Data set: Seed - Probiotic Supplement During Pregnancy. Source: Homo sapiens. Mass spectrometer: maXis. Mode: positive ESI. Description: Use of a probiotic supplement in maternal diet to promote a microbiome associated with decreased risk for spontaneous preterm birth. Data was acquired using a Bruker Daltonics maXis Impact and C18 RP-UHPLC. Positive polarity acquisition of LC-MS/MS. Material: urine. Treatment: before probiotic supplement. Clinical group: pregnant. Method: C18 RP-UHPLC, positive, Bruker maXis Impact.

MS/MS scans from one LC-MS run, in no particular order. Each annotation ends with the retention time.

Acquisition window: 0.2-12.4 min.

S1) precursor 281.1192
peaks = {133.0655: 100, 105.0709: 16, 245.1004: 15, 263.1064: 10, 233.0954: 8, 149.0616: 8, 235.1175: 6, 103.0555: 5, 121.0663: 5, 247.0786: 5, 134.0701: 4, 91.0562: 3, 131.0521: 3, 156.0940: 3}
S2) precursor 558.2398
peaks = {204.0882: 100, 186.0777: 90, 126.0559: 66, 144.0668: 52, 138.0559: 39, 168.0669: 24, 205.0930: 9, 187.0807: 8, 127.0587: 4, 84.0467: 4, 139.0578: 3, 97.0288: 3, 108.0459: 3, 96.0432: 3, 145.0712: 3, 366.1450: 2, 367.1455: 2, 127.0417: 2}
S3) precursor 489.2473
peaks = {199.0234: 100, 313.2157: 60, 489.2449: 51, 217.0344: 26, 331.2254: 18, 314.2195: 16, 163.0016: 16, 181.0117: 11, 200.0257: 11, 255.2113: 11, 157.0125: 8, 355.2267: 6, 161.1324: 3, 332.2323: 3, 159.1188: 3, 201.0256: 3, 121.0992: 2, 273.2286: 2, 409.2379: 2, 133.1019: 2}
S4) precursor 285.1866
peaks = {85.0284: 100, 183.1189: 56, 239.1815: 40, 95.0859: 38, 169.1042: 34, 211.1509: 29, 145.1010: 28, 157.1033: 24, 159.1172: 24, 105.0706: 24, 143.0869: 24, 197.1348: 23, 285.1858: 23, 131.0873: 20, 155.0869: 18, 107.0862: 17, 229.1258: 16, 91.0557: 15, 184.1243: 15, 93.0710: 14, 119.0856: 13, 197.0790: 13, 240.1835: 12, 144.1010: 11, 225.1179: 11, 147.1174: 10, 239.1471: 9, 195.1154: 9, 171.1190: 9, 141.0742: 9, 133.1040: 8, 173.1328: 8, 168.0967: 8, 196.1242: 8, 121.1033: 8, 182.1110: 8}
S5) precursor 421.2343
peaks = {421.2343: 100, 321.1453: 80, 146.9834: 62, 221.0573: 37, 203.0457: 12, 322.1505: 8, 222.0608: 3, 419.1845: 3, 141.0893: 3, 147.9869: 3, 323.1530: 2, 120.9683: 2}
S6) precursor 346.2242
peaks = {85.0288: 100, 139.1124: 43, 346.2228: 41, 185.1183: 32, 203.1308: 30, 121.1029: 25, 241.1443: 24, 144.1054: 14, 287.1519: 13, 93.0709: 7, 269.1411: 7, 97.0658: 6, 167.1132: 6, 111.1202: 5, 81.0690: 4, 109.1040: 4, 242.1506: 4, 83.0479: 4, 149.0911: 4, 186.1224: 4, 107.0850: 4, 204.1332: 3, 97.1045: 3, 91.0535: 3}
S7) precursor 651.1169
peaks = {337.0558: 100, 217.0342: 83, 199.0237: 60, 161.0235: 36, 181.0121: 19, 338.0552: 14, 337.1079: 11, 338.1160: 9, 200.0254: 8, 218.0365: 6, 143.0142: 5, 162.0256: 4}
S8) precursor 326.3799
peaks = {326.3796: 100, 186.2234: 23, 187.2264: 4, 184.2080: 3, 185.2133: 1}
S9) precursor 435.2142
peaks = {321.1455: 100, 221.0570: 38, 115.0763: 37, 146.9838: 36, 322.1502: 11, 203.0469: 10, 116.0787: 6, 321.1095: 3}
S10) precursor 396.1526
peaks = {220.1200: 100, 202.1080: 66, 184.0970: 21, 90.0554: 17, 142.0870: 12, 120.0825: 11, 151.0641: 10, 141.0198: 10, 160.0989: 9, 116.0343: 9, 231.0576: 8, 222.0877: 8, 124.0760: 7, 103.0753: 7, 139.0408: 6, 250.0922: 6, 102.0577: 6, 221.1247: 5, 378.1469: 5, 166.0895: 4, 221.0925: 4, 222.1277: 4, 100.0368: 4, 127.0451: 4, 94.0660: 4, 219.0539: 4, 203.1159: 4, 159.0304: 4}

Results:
S1 (281.1192): The ion is C18H17O3+. RT 3.8 min.
Fragment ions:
  247.0786: C17H11O2+
  149.0616: C9H9O2+
  133.0655: C9H9O+
  121.0663: C8H9O+
  105.0709: C8H9+
  103.0555: C8H7+
S2 (558.2398): The ion is C22H40NO15+. Class: Organooxygen compounds. RT 0.5 min.
Fragment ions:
  204.0882: C8H14NO5+
  186.0777: C8H12NO4+
  168.0669: C8H10NO3+
  144.0668: C6H10NO3+
  138.0559: C7H8NO2+
  126.0559: C6H8NO2+
S3 (489.2473): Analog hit: a known compound | CC(CC(=O)O)C1CCC2C3C(O)CC4CC(OC5OC(C(=O)O)C(O)C(O)C5O)CCC4(C)C3CCC12C | [M+Na]+ | delta -88.0524 | -C4H8O2. So [M+Na]+ of C25H38O8. Treat the relationship as a lead only. RT 4.8 min.
Fragment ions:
  489.2449: precursor
  355.2267: C21H32NaO3+
  331.2254: C19H32NaO3+
  313.2157: C19H30NaO2+
  217.0344: C6H10NaO7+
  199.0234: C6H8NaO6+
  181.0117: C6H6NaO5+
  163.0016: C6H4NaO4+
  159.1188: C12H15+
  157.0125: C4H6NaO5+
S4 (285.1866): The ion is C19H25O2+. Estimated probability 0.99. RT 3.3 min.
Fragment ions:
  285.1858: precursor
  239.1815: C18H23+
  229.1258: C15H17O2+
  211.1509: C16H19+
  197.1348: C15H17+
  183.1189: C14H15+
  171.1190: C13H15+
  157.1033: C12H13+
  155.0869: C12H11+
  147.1174: C11H15+
  143.0869: C11H11+
  131.0873: C10H11+
  121.1033: C9H13+
  119.0856: C9H11+
  107.0862: C8H11+
  105.0706: C8H9+
  95.0859: C7H11+
  93.0710: C7H9+
  91.0557: C7H7+
  85.0284: C4H5O2+
S5 (421.2343): Likely formula C18H39O7P ([M+Na]+, ion C18H39NaO7P+). Class: Organic phosphoric acids and derivatives. RT 6.9 min.
Fragment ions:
  421.2343: precursor
  321.1453: C12H27NaO6P+
  221.0573: C6H15NaO5P+
  203.0457: C6H13NaO4P+
  146.9834: C2H5NaO4P+
Ranked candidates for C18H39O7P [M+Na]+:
  Tri(butoxyethyl)phosphate, CCCCOCCOP(=O)(OCCOCCCC)OCCOCCCC (0.17)
  not listed (0.83)
S6 (346.2242): The ion is C17H32NO6+. Estimated probability 1.00. RT 3.5 min.
Fragment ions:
  346.2228: precursor
  287.1519: C14H23O6+
  269.1411: C14H21O5+
  241.1443: C13H21O4+
  203.1308: C10H19O4+
  185.1183: C10H17O3+
  139.1124: C9H15O+
  121.1029: C9H13+
  97.0658: C6H9O+
  93.0709: C7H9+
  85.0288: C4H5O2+
S7 (651.1169): The ion is C26H28NaO18+. Class: Organooxygen compounds. RT 2.5 min.
Fragment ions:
  337.0558: C13H14NaO9+
  217.0342: C6H10NaO7+
  199.0237: C6H8NaO6+
  181.0121: C6H6NaO5+
S8 (326.3799): Didecyl-dimethylammonium, CCCCCCCCCC[N+](C)(C)CCCCCCCCCC or a close isomer (C22H48N, [M]+). Class: Organonitrogen compounds. Estimated probability 0.96. RT 7.5 min.
Fragment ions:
  326.3796: precursor
  186.2234: C12H28N+
  184.2080: C12H26N+
Ranked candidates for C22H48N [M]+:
  Didecyl-dimethylammonium, CCCCCCCCCC[N+](C)(C)CCCCCCCCCC (0.96)
  not listed (0.04)
S9 (435.2142): Likely formula C18H37O8P ([M+Na]+, ion C18H37NaO8P+). Estimated probability 0.98. RT 6.5 min.
Fragment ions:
  321.1455: C12H27NaO6P+
  221.0570: C6H15NaO5P+
  203.0469: C6H13NaO4P+
  146.9838: C2H5NaO4P+
  115.0763: C6H11O2+
Ranked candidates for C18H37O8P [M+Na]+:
  bis(2-butoxyethyl) 2-(4-oxobutoxy)ethyl phosphate, CCCCOCCOP(=O)(OCCOCCCC)OCCOCCCC=O (0.11)
  CCCCOCCOP(=O)(OCCOCCCC)OCCOC(=O)CCC (in silico) (0.08)
  CCCCOCCOP(=O)(OCCOCCCC)OCCOC(=O)C(C)C (in silico) (0.03)
  not listed (0.78)
S10 (396.1526): Likely formula C15H25NO11 ([M+H]+, ion C15H26NO11+). RT 0.5 min.
Fragment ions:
  220.1200: C9H18NO5+
  202.1080: C9H16NO4+
  160.0989: C7H14NO3+
  151.0641: C8H9NO2+•
  142.0870: C7H12NO2+
  141.0198: C6H5O4+
  139.0408: C7H7O3+
  124.0760: C7H10NO+
  120.0825: C8H10N+
  116.0343: C4H6NO3+
  103.0753: C5H11O2+
  90.0554: C3H8NO2+
Ranked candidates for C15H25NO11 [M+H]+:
  CC(C)(CO)C(O)C(=O)NCCC(=O)OC1OC(C(=O)O)C(O)C(O)C1O (in silico) (0.17)
  not listed (0.83)
